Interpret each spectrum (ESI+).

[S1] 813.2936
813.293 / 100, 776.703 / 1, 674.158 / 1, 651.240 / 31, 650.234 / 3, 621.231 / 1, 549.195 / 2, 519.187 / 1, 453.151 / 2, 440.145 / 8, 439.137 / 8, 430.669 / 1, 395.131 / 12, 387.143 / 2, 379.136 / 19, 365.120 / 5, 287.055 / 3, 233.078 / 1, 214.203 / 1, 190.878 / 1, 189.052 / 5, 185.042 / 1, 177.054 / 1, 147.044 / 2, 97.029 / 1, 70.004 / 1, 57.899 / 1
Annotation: Likely formula C39H50O17 ([M+Na]+, ion C39H50NaO17+). Likely class: Lignan glycosides. Estimated probability 0.96. RT = 5.3 min.
Ranked candidates for C39H50O17 [M+Na]+: COc1cc(C2OCC3C(c4cc(OC)c(OC(CO)Cc5cc(OC)c(OC6OC(CO)C(O)C(O)C6O)c(OC)c5)c(OC)c4)OCC23)cc(OC)c1O (in silico) (0.09) | COc1cc(C2OCC3C(c4cc(OC)c(OC(CO)Cc5ccc(OC)c(OC6OC(CO)C(O)C(O)C6O)c5OC)c(OC)c4)OCC23)cc(OC)c1O (in silico) (0.06) | COc1cc(C2OCC3C(c4cc(OC)c(OC(C)C(O)c5cc(OC)c(OC6OC(CO)C(O)C(O)C6O)c(OC)c5)c(OC)c4)OCC23)cc(OC)c1O (in silico) (0.04) | not listed (0.81)

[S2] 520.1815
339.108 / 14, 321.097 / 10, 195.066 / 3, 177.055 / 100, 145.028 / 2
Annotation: Peaks explained: 339.108 C16H19O8+, 321.097 C16H17O7+, 177.055 C10H9O3+. C25H30NO11+ fits the precursor and fragments; [M+NH4]+ of C25H26O11. Structure not assigned. RT = 5.4 min

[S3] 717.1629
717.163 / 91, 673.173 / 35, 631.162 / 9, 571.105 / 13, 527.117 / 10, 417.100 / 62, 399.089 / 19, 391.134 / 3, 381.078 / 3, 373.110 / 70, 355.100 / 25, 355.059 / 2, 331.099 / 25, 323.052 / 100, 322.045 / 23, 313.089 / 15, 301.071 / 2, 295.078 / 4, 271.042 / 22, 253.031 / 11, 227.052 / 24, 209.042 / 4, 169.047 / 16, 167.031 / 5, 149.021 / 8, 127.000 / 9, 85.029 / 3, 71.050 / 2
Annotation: Peaks explained: 673.173 C30H34NaO16+, 417.100 C15H22NaO12+, 373.110 C14H22NaO10+, 355.100 C14H20NaO9+, 331.099 C12H20NaO9+, 323.052 C16H12NaO6+. Likely formula C31H34O18 ([M+Na]+, ion C31H34NaO18+). Likely class: Flavonoids. Estimated probability 0.99. RT = 5.4 min.
Ranked candidates for C31H34O18 [M+Na]+: COc1cc(O)c2c(=O)c(OC3OC(COC(=O)CC(=O)O)C(O)C(O)C3OC3OC(C)C(O)C(O)C3O)c(-c3ccc(O)cc3)oc2c1 (in silico) (0.05) | COc1ccc(-c2oc3cc(O)cc(O)c3c(=O)c2OC2OC(COC(=O)CC(=O)O)C(O)C(O)C2OC2OC(C)C(O)C(O)C2O)cc1 (in silico) (0.05) | not listed (0.90)

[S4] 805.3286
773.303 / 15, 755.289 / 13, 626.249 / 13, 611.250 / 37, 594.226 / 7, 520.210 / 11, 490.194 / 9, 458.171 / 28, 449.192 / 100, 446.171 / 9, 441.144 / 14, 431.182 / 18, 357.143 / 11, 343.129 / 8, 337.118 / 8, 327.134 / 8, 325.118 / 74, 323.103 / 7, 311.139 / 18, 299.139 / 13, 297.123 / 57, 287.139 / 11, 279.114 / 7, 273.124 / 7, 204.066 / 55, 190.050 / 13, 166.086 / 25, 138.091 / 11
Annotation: Fragments: 449.192 C22H29N2O8+, 325.118 C18H17N2O4+. Likely formula C41H48N4O13 ([M+H]+, ion C41H49N4O13+). Likely class: Tetrapyrroles and derivatives. Estimated probability 0.99. RT = 5.4 min.
Ranked candidates for C41H48N4O13 [M+H]+: Ep-PxB-5, C=CC1=C(C)C(=Cc2[nH]c(C3c4[nH]c(Cc5[nH]c(C=O)c(C)c5CCOC5OC(CO)C(O)C(O)C5O)c(C)c4C(=O)C3C(=O)OC)c(CCC(=O)O)c2C)NC1=O (0.26) | not listed (0.74)

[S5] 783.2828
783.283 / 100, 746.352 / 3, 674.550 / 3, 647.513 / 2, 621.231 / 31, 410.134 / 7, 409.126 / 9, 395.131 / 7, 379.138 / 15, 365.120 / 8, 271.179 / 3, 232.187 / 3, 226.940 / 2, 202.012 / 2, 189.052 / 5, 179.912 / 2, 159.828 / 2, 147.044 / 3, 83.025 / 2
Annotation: Fragments: 409.126 C21H22NaO7+, 395.131 C17H24NaO9+, 365.120 C16H22NaO8+, 189.052 C9H10NaO3+, 147.044 C9H7O2+. Likely formula C38H48O16 ([M+Na]+, ion C38H48NaO16+). Estimated probability 0.95. RT = 5.4 min.
Ranked candidates for C38H48O16 [M+Na]+: COc1cc(C2OCC3C(c4cc(OC)c(OC(C)C(O)c5cc(OC)c(OC6OC(CO)C(O)C(O)C6O)c(OC)c5)c(OC)c4)OCC23)ccc1O (in silico) (0.06) | COc1cc(C2OCC3C(c4cc(OC)c(OC(CO)C(OC)c5ccc(OC6OC(CO)C(O)C(O)C6O)c(OC)c5)c(OC)c4)OCC23)ccc1O (in silico) (0.06) | COc1cc(C(OC)C(CO)Oc2c(OC)cc(C3Oc4c(OC)cc(C=CCO)cc4C3CO)cc2OC)ccc1OC1OC(CO)C(O)C(O)C1O (in silico) (0.04) | not listed (0.84)

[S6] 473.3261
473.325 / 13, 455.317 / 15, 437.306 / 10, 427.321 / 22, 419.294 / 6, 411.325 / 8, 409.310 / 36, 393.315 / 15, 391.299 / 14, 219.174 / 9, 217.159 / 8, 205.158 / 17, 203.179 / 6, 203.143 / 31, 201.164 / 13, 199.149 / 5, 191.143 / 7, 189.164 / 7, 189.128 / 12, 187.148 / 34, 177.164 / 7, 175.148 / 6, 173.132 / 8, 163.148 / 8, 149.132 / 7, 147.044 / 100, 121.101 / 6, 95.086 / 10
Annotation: Composition C29H45O5+; not identified further. May be an in-source fragment. Estimated probability 1.00. RT = 5.4 min

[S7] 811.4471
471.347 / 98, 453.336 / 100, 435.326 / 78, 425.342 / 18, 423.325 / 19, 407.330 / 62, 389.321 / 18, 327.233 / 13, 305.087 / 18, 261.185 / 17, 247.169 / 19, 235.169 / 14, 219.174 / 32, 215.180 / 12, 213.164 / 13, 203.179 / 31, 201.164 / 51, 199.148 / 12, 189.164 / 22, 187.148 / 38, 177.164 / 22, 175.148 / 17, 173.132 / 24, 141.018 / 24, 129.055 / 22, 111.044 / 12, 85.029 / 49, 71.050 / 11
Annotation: Fragments: 471.347 C30H47O4+, 453.336 C30H45O3+, 435.326 C30H43O2+, 407.330 C29H43O+. Likely formula C42H66O15 ([M+H]+, ion C42H67O15+). Likely class: Prenol lipids. Estimated probability 0.99. RT = 5.5 min

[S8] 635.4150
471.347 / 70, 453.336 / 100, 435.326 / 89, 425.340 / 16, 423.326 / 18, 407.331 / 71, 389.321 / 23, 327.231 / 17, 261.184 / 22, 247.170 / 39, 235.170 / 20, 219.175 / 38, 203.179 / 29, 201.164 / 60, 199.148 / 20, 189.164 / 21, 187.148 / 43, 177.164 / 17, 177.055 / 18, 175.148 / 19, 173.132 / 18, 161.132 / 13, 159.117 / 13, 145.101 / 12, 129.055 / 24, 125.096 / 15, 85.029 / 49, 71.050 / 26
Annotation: Main product ions: 471.347 C30H47O4+, 453.336 C30H45O3+, 407.331 C29H43O+, 201.164 C15H21+, 187.148 C14H19+, 85.029 C4H5O2+. Likely formula C36H58O9 ([M+H]+, ion C36H59O9+). Likely class: Prenol lipids. Estimated probability 0.97. RT = 5.5 min.
Ranked candidates for C36H58O9 [M+H]+: CC1OC(OC2C(O)CC3(C)C(CCC4(C)C3CC=C3C5CC(C)(C)CCC5(C(=O)O)CCC34C)C2(C)CO)C(O)C(O)C1O (in silico) (0.11) | not listed (0.89)

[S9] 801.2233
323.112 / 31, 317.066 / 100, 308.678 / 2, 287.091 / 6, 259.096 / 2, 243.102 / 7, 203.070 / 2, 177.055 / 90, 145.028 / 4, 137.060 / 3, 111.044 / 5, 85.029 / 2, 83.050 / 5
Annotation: Fragments: 317.066 C16H13O7+, 177.055 C10H9O3+. Composition C38H41O19+; not identified further. Likely class: Flavonoids. Estimated probability 0.99. RT = 5.5 min

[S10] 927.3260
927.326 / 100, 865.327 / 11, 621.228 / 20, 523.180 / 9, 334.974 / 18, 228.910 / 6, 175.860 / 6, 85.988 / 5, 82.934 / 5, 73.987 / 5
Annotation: No annotation. RT = 5.6 min

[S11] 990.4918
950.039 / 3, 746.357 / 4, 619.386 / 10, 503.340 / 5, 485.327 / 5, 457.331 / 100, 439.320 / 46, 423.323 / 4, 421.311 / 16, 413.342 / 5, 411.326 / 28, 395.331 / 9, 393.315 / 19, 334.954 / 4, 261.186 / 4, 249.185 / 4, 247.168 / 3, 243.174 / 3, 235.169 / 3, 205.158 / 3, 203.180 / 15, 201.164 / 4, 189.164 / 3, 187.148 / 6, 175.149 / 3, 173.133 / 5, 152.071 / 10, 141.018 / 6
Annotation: Fragment formulas: 457.331 C29H45O4+, 439.320 C29H43O3+, 421.311 C29H41O2+, 411.326 C28H43O2+, 393.315 C28H41O+, 203.180 C15H23+. Likely formula C47H72O21 ([M+NH4]+, ion C47H76NO21+). Estimated probability 0.98. RT = 5.6 min

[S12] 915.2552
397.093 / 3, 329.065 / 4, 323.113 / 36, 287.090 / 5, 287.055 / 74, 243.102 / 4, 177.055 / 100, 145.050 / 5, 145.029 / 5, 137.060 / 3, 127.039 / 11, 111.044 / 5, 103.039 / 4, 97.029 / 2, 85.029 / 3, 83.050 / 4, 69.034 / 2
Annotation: Peaks explained: 323.113 C16H19O7+, 287.055 C15H11O6+, 177.055 C10H9O3+, 145.050 C6H9O4+, 145.029 C9H5O2+, 127.039 C6H7O3+. Composition C43H47O22+; not identified further. Estimated probability 0.99. RT = 5.6 min

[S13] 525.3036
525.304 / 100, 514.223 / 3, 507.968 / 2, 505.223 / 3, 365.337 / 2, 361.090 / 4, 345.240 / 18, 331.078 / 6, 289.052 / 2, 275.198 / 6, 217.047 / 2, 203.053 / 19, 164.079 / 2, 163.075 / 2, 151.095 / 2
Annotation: Likely formula C26H46O9 ([M+Na]+, ion C26H46NaO9+). Likely class: Prenol lipids. Estimated probability 0.93. RT = 5.6 min

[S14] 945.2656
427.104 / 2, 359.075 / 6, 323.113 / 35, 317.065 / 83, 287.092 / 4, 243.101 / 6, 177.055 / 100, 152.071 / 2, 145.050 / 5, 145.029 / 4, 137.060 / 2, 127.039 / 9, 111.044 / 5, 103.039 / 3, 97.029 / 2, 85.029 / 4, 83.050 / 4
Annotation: Composition C44H49O23+; not identified further. Likely class: Flavonoids. Estimated probability 0.99. RT = 5.6 min

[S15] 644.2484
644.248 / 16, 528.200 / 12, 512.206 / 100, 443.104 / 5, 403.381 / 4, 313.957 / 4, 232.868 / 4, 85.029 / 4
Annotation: No confident match or formula. RT = 5.6 min

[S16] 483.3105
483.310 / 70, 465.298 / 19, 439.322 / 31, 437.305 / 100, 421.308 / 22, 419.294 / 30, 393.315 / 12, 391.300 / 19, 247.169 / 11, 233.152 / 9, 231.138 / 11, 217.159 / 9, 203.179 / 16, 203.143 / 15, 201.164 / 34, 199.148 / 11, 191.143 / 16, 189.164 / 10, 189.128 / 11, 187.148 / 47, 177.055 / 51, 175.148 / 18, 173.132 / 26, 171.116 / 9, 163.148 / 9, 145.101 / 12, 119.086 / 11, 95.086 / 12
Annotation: Composition C30H43O5+; not identified further. Estimated probability 1.00. RT = 5.6 min

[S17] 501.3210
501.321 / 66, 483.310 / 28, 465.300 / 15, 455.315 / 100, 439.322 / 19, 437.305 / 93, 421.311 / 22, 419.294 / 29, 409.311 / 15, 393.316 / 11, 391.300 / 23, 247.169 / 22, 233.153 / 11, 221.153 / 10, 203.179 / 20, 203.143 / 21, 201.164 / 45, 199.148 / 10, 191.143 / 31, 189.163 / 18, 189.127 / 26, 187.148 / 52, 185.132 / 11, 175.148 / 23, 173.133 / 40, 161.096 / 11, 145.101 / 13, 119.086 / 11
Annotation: Assigned ions: 455.315 C29H43O4+, 437.305 C29H41O3+, 201.164 C15H21+, 191.143 C13H19O+, 187.148 C14H19+, 173.133 C13H17+. Composition C30H45O6+; not identified further. Estimated probability 1.00. RT = 5.6 min

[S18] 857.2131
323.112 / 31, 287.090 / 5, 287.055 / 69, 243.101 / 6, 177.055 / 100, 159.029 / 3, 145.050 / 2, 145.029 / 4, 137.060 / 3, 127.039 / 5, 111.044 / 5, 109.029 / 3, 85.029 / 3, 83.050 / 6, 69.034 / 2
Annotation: Assigned ions: 323.112 C16H19O7+, 287.055 C15H11O6+, 177.055 C10H9O3+, 83.050 C5H7O+. Composition C40H41O21+; not identified further. Likely class: Flavonoids. Estimated probability 0.99. RT = 5.6 min

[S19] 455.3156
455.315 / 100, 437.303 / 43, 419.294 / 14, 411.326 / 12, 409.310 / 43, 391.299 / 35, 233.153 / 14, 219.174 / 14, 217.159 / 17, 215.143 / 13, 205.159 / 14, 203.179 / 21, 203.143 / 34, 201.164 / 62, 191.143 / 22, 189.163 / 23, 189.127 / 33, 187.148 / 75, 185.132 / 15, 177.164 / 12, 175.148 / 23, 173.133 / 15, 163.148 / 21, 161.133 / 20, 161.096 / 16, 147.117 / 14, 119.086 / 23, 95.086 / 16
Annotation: Fragment formulas: 409.310 C28H41O2+, 201.164 C15H21+, 187.148 C14H19+. Composition C29H43O4+; not identified further. Estimated probability 1.00. RT = 5.6 min

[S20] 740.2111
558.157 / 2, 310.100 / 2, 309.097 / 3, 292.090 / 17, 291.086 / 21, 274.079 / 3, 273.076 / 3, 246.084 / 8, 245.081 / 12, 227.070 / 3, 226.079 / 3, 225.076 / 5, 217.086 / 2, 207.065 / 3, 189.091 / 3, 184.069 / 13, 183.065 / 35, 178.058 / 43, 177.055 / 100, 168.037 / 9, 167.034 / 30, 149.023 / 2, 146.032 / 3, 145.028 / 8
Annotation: Unknown. RT = 5.6 min

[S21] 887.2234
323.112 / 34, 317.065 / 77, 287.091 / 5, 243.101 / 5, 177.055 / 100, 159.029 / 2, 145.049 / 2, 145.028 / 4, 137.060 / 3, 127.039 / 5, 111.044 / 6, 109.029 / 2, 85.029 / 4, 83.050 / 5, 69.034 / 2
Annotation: Fragment formulas: 323.112 C16H19O7+, 317.065 C16H13O7+, 177.055 C10H9O3+, 111.044 C6H7O2+. Composition C41H43O22+; not identified further. Likely class: Flavonoids. Estimated probability 0.96. RT = 5.7 min

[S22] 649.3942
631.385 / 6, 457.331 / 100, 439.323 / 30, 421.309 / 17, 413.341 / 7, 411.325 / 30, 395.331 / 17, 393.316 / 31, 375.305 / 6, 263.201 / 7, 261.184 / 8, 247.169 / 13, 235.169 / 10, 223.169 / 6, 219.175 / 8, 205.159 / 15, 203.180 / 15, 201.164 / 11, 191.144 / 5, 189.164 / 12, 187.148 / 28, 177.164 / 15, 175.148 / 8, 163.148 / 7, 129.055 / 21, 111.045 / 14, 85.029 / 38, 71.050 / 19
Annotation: Peaks explained: 457.331 C29H45O4+, 393.316 C28H41O+, 85.029 C4H5O2+. Composition C36H57O10+; not identified further. Estimated probability 1.00. RT = 5.7 min

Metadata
Source: Celosia argentea
MS platform: Orbitrap Fusion
Setting: botanical garden, adult live plants
Material: flower
Project: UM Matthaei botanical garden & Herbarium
